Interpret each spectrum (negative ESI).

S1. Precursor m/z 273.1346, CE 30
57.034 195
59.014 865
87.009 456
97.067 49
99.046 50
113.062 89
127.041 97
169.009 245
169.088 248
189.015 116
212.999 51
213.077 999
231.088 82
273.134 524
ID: Ion formula C13H21O6-; adduct and structure open. Confidence 1.00. Eluted at 1376 s.
Peaks: 273.134 = precursor; 231.088 = C10H15O6- (C3H6 lost); 213.077 = C10H13O5- (C3H8O lost); 169.088 = C9H13O3- (C4H8O3 lost); 99.046 = C5H7O2- (C8H14O4 lost); 97.067 = C6H9O- (C7H12O5 lost); 87.009 = C3H3O3- (C10H18O3 lost); 59.014 = C2H3O2-; 57.034 = C3H5O-

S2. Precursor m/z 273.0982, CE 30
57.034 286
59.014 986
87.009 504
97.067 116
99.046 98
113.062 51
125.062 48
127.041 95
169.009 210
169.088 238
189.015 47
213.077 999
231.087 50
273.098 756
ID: Ion formula C12H17O7-; adduct and structure open. Confidence 0.99. Eluted at 1392 s.
Peaks: 273.098 = precursor; 231.087 = C10H15O6- (C2H2O lost); 213.077 = C10H13O5- (C2H4O2 lost); 169.088 = C9H13O3- (C3H4O4 lost); 99.046 = C5H7O2- (C7H10O5 lost); 97.067 = C6H9O- (C6H8O6 lost); 87.009 = C3H3O3- (C9H14O4 lost); 59.014 = C2H3O2-; 57.034 = C3H5O-

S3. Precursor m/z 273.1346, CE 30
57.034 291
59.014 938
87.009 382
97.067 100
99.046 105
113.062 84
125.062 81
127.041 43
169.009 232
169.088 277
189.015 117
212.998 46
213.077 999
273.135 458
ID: Ion formula C13H21O6-; adduct and structure open. Confidence 1.00. Eluted at 1425 s.
Peaks: 273.135 = precursor; 213.077 = C10H13O5- (C3H8O lost); 169.088 = C9H13O3- (C4H8O3 lost); 127.041 = C6H7O3- (C7H14O3 lost); 125.062 = C7H9O2- (C6H12O4 lost); 113.062 = C6H9O2- (C7H12O4 lost); 99.046 = C5H7O2- (C8H14O4 lost); 97.067 = C6H9O- (C7H12O5 lost); 87.009 = C3H3O3- (C10H18O3 lost); 59.014 = C2H3O2-; 57.034 = C3H5O-

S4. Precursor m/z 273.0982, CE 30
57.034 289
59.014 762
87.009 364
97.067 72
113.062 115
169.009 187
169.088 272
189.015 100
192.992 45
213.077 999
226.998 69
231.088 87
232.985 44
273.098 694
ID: Ion formula C12H17O7-; adduct and structure open. Confidence 0.99. Eluted at 1428 s.
Peaks: 273.098 = precursor; 231.088 = C10H15O6- (C2H2O lost); 213.077 = C10H13O5- (C2H4O2 lost); 169.088 = C9H13O3- (C3H4O4 lost); 113.062 = C6H9O2- (C6H8O5 lost); 87.009 = C3H3O3- (C9H14O4 lost); 59.014 = C2H3O2-; 57.034 = C3H5O-

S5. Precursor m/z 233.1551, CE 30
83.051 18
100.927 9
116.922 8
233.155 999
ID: Ion formula C15H21O2-; adduct and structure open. Confidence 0.93. Eluted at 1434 s.
Peaks: 233.155 = precursor; 83.051 = C5H7O- (C10H14O lost)

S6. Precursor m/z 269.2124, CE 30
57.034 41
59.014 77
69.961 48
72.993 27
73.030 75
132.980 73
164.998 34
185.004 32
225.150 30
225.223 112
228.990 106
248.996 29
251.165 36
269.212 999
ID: Ion formula C16H29O3-; adduct and structure open. Confidence 0.96. Eluted at 1449 s.
Peaks: 269.212 = precursor; 225.223 = C15H29O- (CO2 lost); 225.150 = C13H21O3- (C3H8 lost); 73.030 = C3H5O2- (C13H24O lost); 72.993 = C2HO3- (C14H28 lost); 59.014 = C2H3O2-; 57.034 = C3H5O-

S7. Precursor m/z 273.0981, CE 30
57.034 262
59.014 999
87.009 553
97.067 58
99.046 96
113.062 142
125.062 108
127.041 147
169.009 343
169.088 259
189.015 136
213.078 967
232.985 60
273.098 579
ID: Ion formula C12H17O7-; adduct and structure open. Confidence 0.99. Eluted at 1461 s.
Peaks: 273.098 = precursor; 213.078 = C10H13O5- (C2H4O2 lost); 169.088 = C9H13O3- (C3H4O4 lost); 127.041 = C6H7O3- (C6H10O4 lost); 125.062 = C7H9O2- (C5H8O5 lost); 99.046 = C5H7O2- (C7H10O5 lost); 97.067 = C6H9O- (C6H8O6 lost); 87.009 = C3H3O3- (C9H14O4 lost); 59.014 = C2H3O2-; 57.034 = C3H5O-

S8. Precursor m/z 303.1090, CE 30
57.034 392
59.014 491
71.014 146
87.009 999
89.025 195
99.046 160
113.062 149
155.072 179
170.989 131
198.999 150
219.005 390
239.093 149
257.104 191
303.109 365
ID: Ion formula C13H19O8-; adduct and structure open. Confidence 0.91. Eluted at 1478 s.
Peaks: 303.109 = precursor; 257.104 = C12H17O6- (CH2O2 lost); 239.093 = C12H15O5- (CH2O2 + H2O lost); 155.072 = C8H11O3- (C5H8O5 lost); 99.046 = C5H7O2-; 89.025 = C3H5O3-; 87.009 = C3H3O3-; 71.014 = C3H3O2-; 59.014 = C2H3O2-; 57.034 = C3H5O-

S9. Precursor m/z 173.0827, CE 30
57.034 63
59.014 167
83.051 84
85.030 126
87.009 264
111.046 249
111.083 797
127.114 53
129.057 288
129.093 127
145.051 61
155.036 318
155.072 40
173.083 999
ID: Likely formula C8H14O4 ([M-H]-, ion C8H13O4-). Confidence 0.90. Eluted at 1487 s.
Peaks: 173.083 = precursor; 155.072 = C8H11O3- (H2O lost); 145.051 = C6H9O4- (C2H4 lost); 129.093 = C7H13O2- (CO2 lost); 111.083 = C7H11O- (CH2O3 lost); 111.046 = C6H7O2- (C2H6O2 lost); 87.009 = C3H3O3- (C5H10O lost); 85.030 = C4H5O2- (C4H8O2 lost); 83.051 = C5H7O- (C3H6O3 lost); 59.014 = C2H3O2- (C6H10O2 lost); 57.034 = C3H5O- (C5H8O3 lost)

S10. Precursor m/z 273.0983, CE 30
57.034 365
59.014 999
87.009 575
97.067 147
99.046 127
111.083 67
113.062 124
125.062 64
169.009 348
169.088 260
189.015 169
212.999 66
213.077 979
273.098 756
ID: Ion formula C12H17O7-; adduct and structure open. Confidence 0.99. Eluted at 1496 s.
Peaks: 273.098 = precursor; 213.077 = C10H13O5- (C2H4O2 lost); 169.088 = C9H13O3- (C3H4O4 lost); 111.083 = C7H11O- (C5H6O6 lost); 99.046 = C5H7O2- (C7H10O5 lost); 97.067 = C6H9O- (C6H8O6 lost); 87.009 = C3H3O3- (C9H14O4 lost); 59.014 = C2H3O2-; 57.034 = C3H5O-

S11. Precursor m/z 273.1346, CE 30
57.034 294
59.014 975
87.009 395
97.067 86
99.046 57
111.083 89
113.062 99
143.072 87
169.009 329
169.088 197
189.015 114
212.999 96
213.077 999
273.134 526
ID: Ion formula C13H21O6-; adduct and structure open. Confidence 1.00. Eluted at 1503 s.
Peaks: 273.134 = precursor; 213.077 = C10H13O5- (C3H8O lost); 169.088 = C9H13O3- (C4H8O3 lost); 143.072 = C7H11O3- (C6H10O3 lost); 113.062 = C6H9O2- (C7H12O4 lost); 99.046 = C5H7O2- (C8H14O4 lost); 97.067 = C6H9O- (C7H12O5 lost); 87.009 = C3H3O3- (C10H18O3 lost); 59.014 = C2H3O2-; 57.034 = C3H5O-

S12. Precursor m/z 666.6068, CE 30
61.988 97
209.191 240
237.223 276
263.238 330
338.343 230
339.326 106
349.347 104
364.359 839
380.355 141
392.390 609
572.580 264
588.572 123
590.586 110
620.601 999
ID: Ion formula C41H80NO5-; adduct and structure open. Likely class: Sphingolipids. Confidence 0.97. Eluted at 1512 s.
Peaks: 620.601 = C40H78NO3- (CH2O2 lost); 590.586 = C39H76NO2- (C2H4O3 lost); 588.572 = C39H74NO2- (C2H6O3 lost); 572.580 = C39H74NO- (C2H6O4 lost); 392.390 = C26H50NO-; 380.355 = C24H46NO2-; 364.359 = C24H46NO-; 349.347 = C24H45O-; 339.326 = C22H43O2-; 338.343 = C22H44NO-; 263.238 = C18H31O-; 237.223 = C16H29O-; 209.191 = C14H25O-

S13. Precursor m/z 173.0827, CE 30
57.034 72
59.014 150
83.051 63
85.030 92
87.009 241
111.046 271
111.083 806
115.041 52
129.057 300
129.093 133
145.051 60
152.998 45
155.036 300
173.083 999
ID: Likely formula C8H14O4 ([M-H]-, ion C8H13O4-). Confidence 0.90. Eluted at 1528 s.
Peaks: 173.083 = precursor; 145.051 = C6H9O4- (C2H4 lost); 129.093 = C7H13O2- (CO2 lost); 129.057 = C6H9O3- (C2H4O lost); 115.041 = C5H7O3- (C3H6O lost); 111.083 = C7H11O- (CH2O3 lost); 111.046 = C6H7O2- (C2H6O2 lost); 87.009 = C3H3O3- (C5H10O lost); 85.030 = C4H5O2- (C4H8O2 lost); 83.051 = C5H7O- (C3H6O3 lost); 59.014 = C2H3O2- (C6H10O2 lost); 57.034 = C3H5O- (C5H8O3 lost)

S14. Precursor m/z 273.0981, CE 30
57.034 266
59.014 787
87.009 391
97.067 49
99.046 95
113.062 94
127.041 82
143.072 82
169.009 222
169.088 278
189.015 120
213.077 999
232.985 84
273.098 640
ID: Ion formula C12H17O7-; adduct and structure open. Confidence 0.99. Eluted at 1531 s.
Peaks: 273.098 = precursor; 213.077 = C10H13O5- (C2H4O2 lost); 169.088 = C9H13O3- (C3H4O4 lost); 143.072 = C7H11O3- (C5H6O4 lost); 127.041 = C6H7O3- (C6H10O4 lost); 113.062 = C6H9O2- (C6H8O5 lost); 87.009 = C3H3O3- (C9H14O4 lost); 59.014 = C2H3O2-; 57.034 = C3H5O-

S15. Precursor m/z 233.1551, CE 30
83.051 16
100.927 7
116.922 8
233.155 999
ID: Ion formula C15H21O2-; adduct and structure open. Confidence 0.92. Eluted at 1534 s.
Peaks: 233.155 = precursor; 83.051 = C5H7O- (C10H14O lost)

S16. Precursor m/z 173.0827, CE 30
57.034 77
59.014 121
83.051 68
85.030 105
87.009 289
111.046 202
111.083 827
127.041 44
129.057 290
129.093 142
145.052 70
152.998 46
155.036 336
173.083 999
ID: Likely formula C8H14O4 ([M-H]-, ion C8H13O4-). Confidence 0.90. Eluted at 1562 s.
Peaks: 173.083 = precursor; 145.052 = C6H9O4- (C2H4 lost); 127.041 = C6H7O3- (C2H6O lost); 111.083 = C7H11O- (CH2O3 lost); 111.046 = C6H7O2- (C2H6O2 lost); 87.009 = C3H3O3- (C5H10O lost); 85.030 = C4H5O2- (C4H8O2 lost); 83.051 = C5H7O- (C3H6O3 lost); 59.014 = C2H3O2- (C6H10O2 lost); 57.034 = C3H5O- (C5H8O3 lost)

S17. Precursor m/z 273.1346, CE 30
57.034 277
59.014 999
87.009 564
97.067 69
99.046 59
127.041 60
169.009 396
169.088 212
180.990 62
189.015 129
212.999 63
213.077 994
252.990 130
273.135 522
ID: Ion formula C13H21O6-; adduct and structure open. Confidence 1.00. Eluted at 1562 s.
Peaks: 273.135 = precursor; 213.077 = C10H13O5- (C3H8O lost); 169.088 = C9H13O3- (C4H8O3 lost); 87.009 = C3H3O3- (C10H18O3 lost); 59.014 = C2H3O2-; 57.034 = C3H5O-

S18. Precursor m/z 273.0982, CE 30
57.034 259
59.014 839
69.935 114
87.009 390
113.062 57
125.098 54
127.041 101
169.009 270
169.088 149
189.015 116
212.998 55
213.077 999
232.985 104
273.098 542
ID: Ion formula C12H17O7-; adduct and structure open. Confidence 0.99. Eluted at 1566 s.
Peaks: 273.098 = precursor; 213.077 = C10H13O5- (C2H4O2 lost); 169.088 = C9H13O3- (C3H4O4 lost); 127.041 = C6H7O3- (C6H10O4 lost); 125.098 = C8H13O- (C4H4O6 lost); 113.062 = C6H9O2- (C6H8O5 lost); 87.009 = C3H3O3- (C9H14O4 lost); 59.014 = C2H3O2-; 57.034 = C3H5O-

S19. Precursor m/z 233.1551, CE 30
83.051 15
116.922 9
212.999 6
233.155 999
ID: Ion formula C15H21O2-; adduct and structure open. Confidence 0.97. Eluted at 1602 s.
Peaks: 233.155 = precursor; 83.051 = C5H7O- (C10H14O lost)

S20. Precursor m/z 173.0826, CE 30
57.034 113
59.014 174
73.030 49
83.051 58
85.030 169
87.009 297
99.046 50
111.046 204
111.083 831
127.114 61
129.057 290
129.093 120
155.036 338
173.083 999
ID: Likely formula C8H14O4 ([M-H]-, ion C8H13O4-). Confidence 0.90. Eluted at 1617 s.
Peaks: 173.083 = precursor; 129.093 = C7H13O2- (CO2 lost); 129.057 = C6H9O3- (C2H4O lost); 111.083 = C7H11O- (CH2O3 lost); 111.046 = C6H7O2- (C2H6O2 lost); 99.046 = C5H7O2- (C3H6O2 lost); 87.009 = C3H3O3- (C5H10O lost); 85.030 = C4H5O2- (C4H8O2 lost); 83.051 = C5H7O- (C3H6O3 lost); 73.030 = C3H5O2- (C5H8O2 lost); 59.014 = C2H3O2- (C6H10O2 lost); 57.034 = C3H5O- (C5H8O3 lost)

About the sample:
Organism: Homo sapiens
Mass spectrometer: Thermo Q Exactive Orbitrap
Strain: MiaPaCa-2
Material: pancreatic cancer cells
Extract: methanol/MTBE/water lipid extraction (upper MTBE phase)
Sample metadata: chromatography: Reversed phase; Cadenza CD-C18 HPLC column (3.0 μm) 2.0 mm i.d. x 150 mm length (Imtakt, CD025)
Project: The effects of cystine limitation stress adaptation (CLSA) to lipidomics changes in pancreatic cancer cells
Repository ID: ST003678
